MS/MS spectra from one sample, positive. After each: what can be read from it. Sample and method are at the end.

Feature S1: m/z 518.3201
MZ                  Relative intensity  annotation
459.2473            1.000               C21H41NaO7P+ (C3H9N lost)
104.1068            0.759               C5H14NO+
518.3206            0.135               precursor
86.0963             0.100               C5H12N+
146.9815            0.087               C2H5NaO4P+
313.2735            0.050               C19H37O3+
Annotation: Lipid LPC 16:0 (C24H50NO7P, [M+Na]+), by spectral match. The spectrum gives chain length, not branching or attachment site. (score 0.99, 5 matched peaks).

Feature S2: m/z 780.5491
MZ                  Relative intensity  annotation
597.4844            1.000
146.9815            0.781               C2H5NaO4P+
721.4764            0.373               C39H71NaO8P+ (C3H9N lost)
575.5021            0.302
86.0963             0.259               C5H12N+
780.5499            0.175               precursor
598.4886            0.067
184.0729            0.047
465.2364            0.042               C23H39NaO6P+
722.4786            0.028
478.3280            0.020
Annotation: Likely formula C42H80NO8P ([M+Na]+, ion C42H80NNaO8P+). Likely class: Glycerophospholipids.

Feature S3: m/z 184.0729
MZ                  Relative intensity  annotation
184.0734            1.000               precursor
86.0965             0.195               C5H12N+ (H3PO4 lost)
124.9999            0.115               C2H6O4P+ (C3H9N lost)
Annotation: The ion is C5H15NO4P+. May be an in-source fragment.

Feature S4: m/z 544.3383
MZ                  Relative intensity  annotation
184.0731            1.000               C5H15NO4P+
104.1068            0.762               C5H14NO+
544.3389            0.169               precursor
526.3284            0.098               C28H49NO6P+ (H2O lost)
86.0963             0.074               C5H12N+
124.9997            0.024
Annotation: LPC 20:4, C28H50NO7P, [M+H]+; lysophosphatidylcholine by its class-specific fragments. The chain is known only by its carbons and double bonds.

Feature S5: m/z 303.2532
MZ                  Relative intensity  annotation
285.2427            1.000               C17H33O3+ (H2O lost)
95.0856             0.753               C7H11+
85.1013             0.542               C6H13+
211.2060            0.525               C14H27O+ (C3H8O3 lost)
109.1013            0.456               C8H13+
81.0700             0.366               C6H9+
123.1169            0.259               C9H15+
97.1013             0.239               C7H13+
111.1171            0.226               C8H15+
229.2167            0.195               C14H29O2+ (C3H6O2 lost)
83.0856             0.149               C6H11+
137.1326            0.139               C10H17+
286.2463            0.083
193.1952            0.049               C14H25+
89.0600             0.034
99.1168             0.026               C7H15+
179.1066            0.026
103.0755            0.024
75.0441             0.024               C3H7O2+
212.2090            0.022
Annotation: Level 3: C17H34O4 | [M+H]+ | MG 14:0 or isomer. Branching and the place of the chain on the backbone are not determined. Compound class: monoacylglycerol.

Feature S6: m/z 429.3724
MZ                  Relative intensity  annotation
165.0911            1.000               C10H13O2+
429.3728            0.473               precursor
163.1117            0.201               C11H15O+
205.1226            0.133               C13H17O2+
219.1382            0.109               C14H19O2+
191.1069            0.102               C12H15O2+
177.0915            0.069               C11H13O2+
233.1543            0.056               C15H21O2+
166.0948            0.051
175.1119            0.048               C12H15O+
149.0965            0.048               C10H13O+
85.1013             0.047               C6H13+
109.1014            0.044               C8H13+
201.1277            0.040
411.3615            0.037
95.0856             0.033
289.2176            0.021
401.3420            0.021
Annotation: The ion is C29H49O2+. Likely class: Prenol lipids.

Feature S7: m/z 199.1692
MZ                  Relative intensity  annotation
111.1169            1.000               C8H15+ (C4H8O2 lost)
120.9789            0.117
102.9683            0.092
138.9894            0.089
199.1695            0.033               precursor
153.0051            0.032
Annotation: Likely formula C12H22O2 ([M+H]+, ion C12H23O2+).

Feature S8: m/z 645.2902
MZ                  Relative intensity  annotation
581.2387            1.000               C33H33N4O6+ (C2H8O2 lost)
462.2016            0.584               C26H28N3O5+
295.1072            0.543               C17H15N2O3+
494.2278            0.407               C27H32N3O6+
537.2488            0.262
297.1227            0.179               C17H17N2O3+
253.0966            0.126               C15H13N2O2+
301.1537            0.126               C17H21N2O3+
522.2235            0.101               C28H32N3O7+
613.2642            0.080               C34H37N4O7+ (CH4O lost)
492.2116            0.059               C27H30N3O6+
582.2417            0.045
563.2271            0.044
493.2188            0.028
Annotation: Likely formula C35H40N4O8 ([M+H]+, ion C35H41N4O8+).
Candidates for C35H40N4O8 [M+H]+, with the chance of each: C=CC1=C(C)C(CC2=NC(=C3c4[nH]c(Cc5[nH]c(C=O)c(C)c5CCO)c(C)c4C(=O)C3C(=O)OC)C(CCC(=O)O)C2C)NC1=O, p=0.06; C=CC1=C(C)C(=C(OC)c2[nH]c(C(OC)c3[nH]c(C=C4NC(=O)C(C)=C4C=C)c(C)c3CCC(=O)O)c(CCC(=O)O)c2C)NC1=O, p=0.04; other, p=0.90

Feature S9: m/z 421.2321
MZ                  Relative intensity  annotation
421.2326            1.000               precursor
321.1440            0.337               C12H27NaO6P+
146.9818            0.139               C2H5NaO4P+
221.0554            0.046               C6H15NaO5P+
203.0444            0.039               C6H13NaO4P+
159.0492            0.009
344.7432            0.008
408.4285            0.008
279.9232            0.008
Annotation: Likely formula C18H39O7P ([M+Na]+, ion C18H39NaO7P+).
Candidates for C18H39O7P [M+Na]+, with the chance of each: Tri(butoxyethyl)phosphate, CCCCOCCOP(=O)(OCCOCCCC)OCCOCCCC, p=0.17; other, p=0.83

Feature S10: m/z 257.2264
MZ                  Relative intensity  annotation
257.2267            1.000               precursor
161.1325            0.176               C12H17+ (C7H12 lost)
147.1170            0.173               C11H15+
175.1486            0.165               C13H19+ (C6H10 lost)
93.0700             0.164               C7H9+
149.1326            0.119               C11H17+
121.1012            0.108               C9H13+
135.1169            0.101               C10H15+
123.1169            0.084               C9H15+
81.0699             0.081               C6H9+
95.0855             0.076               C7H11+
107.0856            0.074               C8H11+
163.1483            0.074               C12H19+ (C7H10 lost)
109.1012            0.043               C8H13+
83.0855             0.040               C6H11+
187.1481            0.033               C14H19+ (C5H10 lost)
201.1647            0.031               C15H21+ (C4H8 lost)
105.0701            0.029               C8H9+
79.9165             0.026
97.1010             0.025               C7H13+
79.0544             0.021               C6H7+
108.0891            0.021
Annotation: The ion is C19H29+.
Candidates, with the chance of each: Androstane-3,17-diol, CC12CCC3C(CCC4CC(O)CCC43C)C1CCC2O as [M+H-2H2O]+, p=0.17; CC12CCCC1C1CC=C3CC(O)CCC3(C)C1CC2 as [M+H-H2O]+, p=0.09; CC12CCCC=C1CCC1C2CCC2(C)C(O)CCC12 as [M+H-H2O]+, p=0.09; other, p=0.65

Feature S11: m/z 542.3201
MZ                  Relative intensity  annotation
483.2473            1.000               C23H41NaO7P+ (C3H9N lost)
104.1068            0.714               C5H14NO+
542.3211            0.115               precursor
146.9815            0.089               C2H5NaO4P+
86.0963             0.088               C5H12N+
337.2729            0.036
484.2505            0.029
Annotation: Likely formula C26H50NO7P ([M+Na]+, ion C26H50NNaO7P+). Likely class: Glycerophospholipids.

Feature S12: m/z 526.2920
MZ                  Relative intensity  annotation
385.2737            1.000               C25H37O3+
93.0699             0.074               C7H9+
91.0543             0.062               C7H7+
95.0856             0.058               C7H11+
119.0855            0.051               C9H11+
81.0699             0.051               C6H9+
131.0855            0.048               C10H11+
79.0543             0.045               C6H7+
133.1011            0.038
107.0855            0.037
121.1012            0.037
105.0700            0.035
117.0699            0.029
145.1011            0.027
147.1167            0.021
159.1168            0.020
104.1070            0.020
Annotation: Level 3: LPE 22:6 | C27H44NO7P | [M+H]+.

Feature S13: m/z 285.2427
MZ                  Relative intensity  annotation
285.2426            1.000               precursor
95.0856             0.176               C7H11+
85.1012             0.152               C6H13+
229.2165            0.112               C14H29O2+ (C3H4O lost)
109.1013            0.092               C8H13+
211.2057            0.081               C14H27O+ (C3H6O2 lost)
81.0699             0.078               C6H9+
123.1168            0.059               C9H15+
97.1012             0.059               C7H13+
83.0855             0.051               C6H11+
111.1168            0.036               C8H15+
137.1326            0.033               C10H17+
89.0596             0.030
103.0754            0.026               C5H11O2+
243.1129            0.020
247.2268            0.009               C14H31O3+ (C3H2 lost)
99.1168             0.008               C7H15+
193.1949            0.007               C14H25+ (C3H8O3 lost)
120.9660            0.007
261.2436            0.006
135.1169            0.006
86.1046             0.006
Annotation: The ion is C17H33O3+.

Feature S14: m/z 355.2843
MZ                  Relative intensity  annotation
355.2842            1.000               precursor
95.0856             0.549               C7H11+
83.0856             0.518               C6H11+
81.0700             0.504               C6H9+
97.1013             0.494               C7H13+
299.2580            0.394               C18H35O3+ (C3H4O lost)
111.1170            0.331               C8H15+
253.2528            0.327               C17H33O+
109.1013            0.327               C8H13+
155.1431            0.326               C10H19O+
123.1169            0.277               C9H15+
263.2374            0.262               C18H31O+ (C3H8O3 lost)
99.0805             0.228               C6H11O+
121.1014            0.130               C9H13+
125.1327            0.128               C9H17+
137.1328            0.125               C10H17+
151.1482            0.121               C11H19+
245.2270            0.120               C18H29+
141.1275            0.119               C9H17O+
147.1169            0.100               C11H15+
133.1013            0.095               C10H13+
149.1329            0.084               C11H17+
Annotation: The ion is C21H39O4+.

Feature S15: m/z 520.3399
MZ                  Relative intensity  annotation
184.0735            1.000               C5H15NO4P+
104.1071            0.725               C5H14NO+
520.3402            0.201               precursor
502.3297            0.109               C26H49NO6P+ (H2O lost)
86.0965             0.061               C5H12N+
337.2743            0.022
258.1107            0.021
Annotation: Fragments are those of a lysophosphatidylcholine. Mass fits LPC 18:2, C26H50NO7P, as [M+H]+. The chain is known only by its carbons and double bonds.

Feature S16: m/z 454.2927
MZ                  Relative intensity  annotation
313.2742            1.000               C19H37O3+
282.2795            0.069               C18H36NO+
155.0105            0.056               C3H8O5P+
393.2401            0.027
Annotation: lysophosphatidylethanolamine; LPE 16:0; C21H44NO7P; [M+H]+.

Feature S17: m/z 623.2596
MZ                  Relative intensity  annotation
195.0654            1.000               C10H11O4+
411.1916            0.904               C23H27N2O5+
623.2595            0.778               precursor
379.1653            0.218               C22H23N2O4+
591.2339            0.157               C32H35N2O9+ (CH4O lost)
190.0864            0.139               C11H12NO2+
573.2234            0.104               C32H33N2O8+ (CH6O2 lost)
295.1444            0.074               C18H19N2O2+
361.1550            0.045               C22H21N2O3+
605.2492            0.045               C33H37N2O9+ (H2O lost)
393.1814            0.038
174.0914            0.037
354.1700            0.033
106.0652            0.025
217.0972            0.020
Annotation: Likely formula C33H38N2O10 ([M+H]+, ion C33H39N2O10+).

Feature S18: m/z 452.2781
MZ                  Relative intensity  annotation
311.2584            1.000               C19H35O3+
415.3035            0.232
416.3060            0.192
280.2635            0.086               C18H34NO+
155.0104            0.058               C3H8O5P+
340.2722            0.048
341.2754            0.047
76.0393             0.046               C2H6NO2+
322.2620            0.046
237.2212            0.038
Annotation: Fragments are those of a lysophosphatidylethanolamine. Mass fits LPE 16:1, C21H42NO7P, as [M+H]+. The chain is known only by its carbons and double bonds.

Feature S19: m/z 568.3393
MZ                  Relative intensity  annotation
184.0733            1.000               C5H15NO4P+
104.1070            0.728               C5H14NO+
568.3399            0.141               precursor
550.3291            0.094               C30H49NO6P+ (H2O lost)
86.0965             0.073               C5H12N+
124.9999            0.028
Annotation: Fragments are those of a lysophosphatidylcholine. Mass fits LPC 22:6, C30H50NO7P, as [M+H]+. The chain is known only by its carbons and double bonds.

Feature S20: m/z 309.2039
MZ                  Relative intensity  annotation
309.2039            1.000               precursor
221.1514            0.044               C12H22NaO2+ (C4H8O2 lost)
111.0417            0.024               C4H8NaO2+
111.1169            0.008               C8H15+
Annotation: Likely formula C16H30O4 ([M+Na]+, ion C16H30NaO4+).
Candidates for C16H30O4 [M+Na]+, with the chance of each: 2,2,4-Trimethyl-1,3-pentadienol diisobutyrate, CC(C)C(=O)OCC(C)(C)C(OC(=O)C(C)C)C(C)C, p=0.44; 2,4,4-trimethylpentane-1,3-diyl bis(2-methylpropanoate), CC(C)C(=O)OCC(C)C(OC(=O)C(C)C)C(C)(C)C, p=0.15; other, p=0.41
